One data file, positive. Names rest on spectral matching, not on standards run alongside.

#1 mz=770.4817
high, >30%: 473.2761
mid, 5-30%: 199.1438 [C10H19N2O2+], 376.2236, 474.2794, 572.3443 [C30H46N5O6+ (loss of C10H18N2O2)], 770.4813 [C40H64N7O8+ precursor]
low, <5%: 171.1489, 197.1281, 217.1345, 245.1284, 279.1697, 296.1980, 298.2119, 342.1814, 360.1919, 377.2248, 395.2657, 475.2821
Which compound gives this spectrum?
Likely formula C40H63N7O8 ([M+H]+, ion C40H64N7O8+). Likely class: Polypeptides. RT 4.8 min.
Possible structures for C40H63N7O8 [M+H]+ (probability): CC(C)CC(NC(=O)C(Cc1ccccc1)NC(=O)C1CCCN1C(=O)C1CCCN1C(=O)C(NC(=O)C(NC(=O)C(N)C(C)C)C(C)C)C(C)C)C(=O)O (in silico) (15%) | something else (85%)

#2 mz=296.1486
high, >30%: 136.0753 [C8H10NO+ (loss of C7H12O4)]
mid, 5-30%: 91.0537 [C7H7+], 119.0485 [C8H7O+ (loss of C7H15NO4)], 123.0440 [C7H7O2+ (loss of C8H15NO3)], 137.0769, 147.0429 [C9H7O2+ (loss of C6H15NO3)], 165.0557, 182.0814 [C9H12NO3+ (loss of C6H10O2)]
low, <5%: 95.0501, 120.0538, 166.0563
What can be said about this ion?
Likely formula C15H21NO5 ([M+H]+, ion C15H22NO5+). Likely class: Carboxylic acids and derivatives. RT 4.0 min.

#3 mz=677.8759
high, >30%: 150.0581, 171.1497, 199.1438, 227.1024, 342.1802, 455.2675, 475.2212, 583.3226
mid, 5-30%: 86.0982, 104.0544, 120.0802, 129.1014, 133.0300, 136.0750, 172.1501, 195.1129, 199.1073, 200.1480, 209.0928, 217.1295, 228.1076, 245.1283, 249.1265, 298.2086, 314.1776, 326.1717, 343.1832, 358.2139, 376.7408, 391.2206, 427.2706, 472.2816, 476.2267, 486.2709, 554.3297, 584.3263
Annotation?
Unassigned. RT 4.9 min.

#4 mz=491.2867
high, >30%: 279.1335 [C14H19N2O4+]
mid, 5-30%: 70.0660, 86.0961 [C5H12N+], 185.1623, 280.1360
low, <5%: 182.0789, 213.1614, 233.1302
Annotation?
Likely formula C25H38N4O6 ([M+H]+, ion C25H39N4O6+). RT 3.5 min.
Possible structures for C25H38N4O6 [M+H]+ (probability): CCC(C)C(NC(=O)C(N)C(C)C)C(=O)N1CCCC1C(=O)NC(Cc1ccc(O)cc1)C(=O)O (in silico) (5%) | CC(C)CC(N)C(=O)NC(C(=O)N1CCCC1C(=O)NC(Cc1ccc(O)cc1)C(=O)O)C(C)C (in silico) (3%) | CCC(C)C(N)C(=O)NC(C(=O)N1CCCC1C(=O)NC(Cc1ccc(O)cc1)C(=O)O)C(C)C (in silico) (3%) | CC(C)CC(NC(=O)C(N)C(C)C)C(=O)N1CCCC1C(=O)NC(Cc1ccc(O)cc1)C(=O)O (in silico) (3%) | something else (86%)

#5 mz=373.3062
high, >30%: 84.0813 [C5H10N+], 130.0858 [C6H12NO2+], 147.1120 [C6H15N2O2+], 292.2636 [C19H34NO+ (loss of CH7NO3)], 355.2964 [C20H39N2O3+ (loss of H2O)]
mid, 5-30%: 85.0835, 95.0851 [C7H11+], 109.1011 [C8H13+], 121.1007 [C9H13+], 129.1020 [C6H13N2O+], 131.0899, 191.1823, 356.2983
low, <5%: 93.0689 [C7H9+], 97.0648, 97.1012 [C7H13+], 107.0845, 112.0753, 127.0889, 135.1159, 149.1315 [C11H17+], 226.2202, 293.2665, 310.2778, 357.2988
Which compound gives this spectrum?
Likely formula C20H40N2O4 ([M+H]+, ion C20H41N2O4+). RT 5.4 min.

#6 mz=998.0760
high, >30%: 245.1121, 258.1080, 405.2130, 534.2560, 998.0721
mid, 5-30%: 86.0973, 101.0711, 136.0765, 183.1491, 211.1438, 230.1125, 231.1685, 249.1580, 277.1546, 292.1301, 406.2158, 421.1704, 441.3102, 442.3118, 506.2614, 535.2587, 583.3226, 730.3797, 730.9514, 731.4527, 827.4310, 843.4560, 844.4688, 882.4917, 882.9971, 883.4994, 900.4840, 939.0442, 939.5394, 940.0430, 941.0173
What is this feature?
No annotation. RT 5.0 min.

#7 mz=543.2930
high, >30%: 226.1187 [C10H16N3O3+], 227.1025, 272.1754 [C16H22N3O+]
mid, 5-30%: 84.0448 [C4H6NO+], 101.0699 [C4H9N2O+], 116.0702 [C5H10NO2+], 130.0639 [C9H8N+], 159.0911 [C10H11N2+], 170.0598 [C11H8NO+], 183.1496 [C10H19N2O+], 187.0862 [C11H11N2O+], 200.1431 [C14H18N+], 211.1428 [C11H19N2O2+], 227.1542 [C15H19N2+], 228.1053, 242.1504, 244.1291 [C10H18N3O4+], 255.1493 [C16H19N2O+], 273.1782, 283.1433 [C17H19N2O2+], 300.1713, 301.1736, 427.2549 [C20H35N4O6+ (loss of C7H4N2)], 428.2295
low, <5%: 126.0540, 131.1170, 132.0797 [C9H10N+], 141.1002, 144.0795 [C10H10N+], 160.0933, 209.0915, 253.0979, 256.1528, 330.2055 [C20H28NO3+], 411.2028 [C22H27N4O4+ (loss of C5H12N2O2)], 429.2346
What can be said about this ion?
Likely formula C27H38N6O6 ([M+H]+, ion C27H39N6O6+). RT 3.7 min.
Possible structures for C27H38N6O6 [M+H]+ (probability): CC(C)CC(NC(=O)C(N)Cc1c[nH]c2ccccc12)C(=O)NC(CCC(N)=O)C(=O)N1CCCC1C(=O)O (in silico) (15%) | CCC(C)C(NC(=O)C(N)Cc1c[nH]c2ccccc12)C(=O)NC(CCC(N)=O)C(=O)N1CCCC1C(=O)O (in silico) (6%) | something else (79%)

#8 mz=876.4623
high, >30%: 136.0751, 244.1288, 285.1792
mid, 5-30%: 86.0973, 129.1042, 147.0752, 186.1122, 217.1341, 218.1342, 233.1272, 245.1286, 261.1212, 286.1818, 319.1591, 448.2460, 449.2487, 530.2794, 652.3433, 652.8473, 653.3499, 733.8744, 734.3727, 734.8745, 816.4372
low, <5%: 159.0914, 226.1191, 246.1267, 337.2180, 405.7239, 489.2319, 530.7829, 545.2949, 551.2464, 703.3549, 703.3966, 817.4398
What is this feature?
Unassigned. RT 4.8 min.

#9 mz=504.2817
high, >30%: 101.0717 [C4H9N2O+], 120.0807 [C8H10N+], 226.1176 [C10H16N3O3+], 227.1028 [C10H15N2O4+], 233.1649 [C14H21N2O+]
mid, 5-30%: 84.0449 [C4H6NO+], 86.0968 [C5H12N+], 116.0714, 121.0846, 131.1196, 181.1003 [C14H13+], 209.0933, 230.1381 [C11H20NO4+], 234.1677, 242.1500 [C11H20N3O3+], 244.1323 [C15H18NO2+], 261.1564, 262.1605, 277.1911 [C16H25N2O2+], 389.2184 [C20H29N4O4+ (loss of C5H9NO2)], 390.2207
low, <5%: 213.1232 [C10H17N2O3+], 243.1515, 307.1991
Identity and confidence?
Likely formula C25H37N5O6 ([M+H]+, ion C25H38N5O6+). Likely class: Carboxylic acids and derivatives. RT 3.6 min.
Possible structures for C25H37N5O6 [M+H]+ (probability): CC(C)CC(NC(=O)C(N)Cc1ccccc1)C(=O)NC(CCC(N)=O)C(=O)N1CCCC1C(=O)O (in silico) (19%) | something else (81%)

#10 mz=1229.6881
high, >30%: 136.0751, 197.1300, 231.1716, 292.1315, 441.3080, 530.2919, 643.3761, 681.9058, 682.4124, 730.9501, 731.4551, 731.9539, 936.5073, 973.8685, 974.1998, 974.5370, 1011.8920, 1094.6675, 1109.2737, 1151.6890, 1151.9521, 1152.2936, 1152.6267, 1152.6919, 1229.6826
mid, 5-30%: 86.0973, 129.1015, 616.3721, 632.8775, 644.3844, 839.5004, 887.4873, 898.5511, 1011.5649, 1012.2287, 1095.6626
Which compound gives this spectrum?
Unassigned. RT 5.1 min.

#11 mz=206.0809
high, >30%: 118.0651 [C8H8N+ from *c1c[nH]c2ccccc12], 130.0651 [C9H8N+ indolylmethyl (quinolinium)]
mid, 5-30%: 91.0557, 115.0529, 117.0569, 131.0693, 132.0800 [C9H10N+ from *Cc1c[nH]c2ccccc12], 142.0656 [C10H8N+ (loss of CH2O2 + H2O)], 143.0734 [C10H9N+•], 144.0775, 146.0597 [C9H8NO+ (loss of C2H4O2)], 160.0761 [C10H10NO+ (loss of CH2O2)], 170.0614, 188.0709 [C11H10NO2+ (loss of H2O)]
low, <5%: 103.0542 [C8H7+ (loss of C3H5NO3)], 116.0614
What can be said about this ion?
[M+H]+ of Indolelactic acid (C11H11NO3); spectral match. O=C(O)C(O)Cc1c[nH]c2ccccc12. Belongs to Organoheterocyclic compounds > Indoles and derivatives. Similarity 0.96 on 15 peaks. RT 3.5 min.

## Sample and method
Source given for the study: food metagenome
Acquired on: maXis
Study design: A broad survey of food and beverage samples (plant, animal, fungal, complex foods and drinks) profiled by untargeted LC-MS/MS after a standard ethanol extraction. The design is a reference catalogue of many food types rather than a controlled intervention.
Sample metadata: setting: solid material, frozen; material: Cheese_cow_semi_hard_or_soft; extract: ethanol-water (19:1); method: C18 reverse phase UHPLC, ESI positive, Bruker maXis impact HD
Data set: GFOP - Food - Beverage - Data set 1
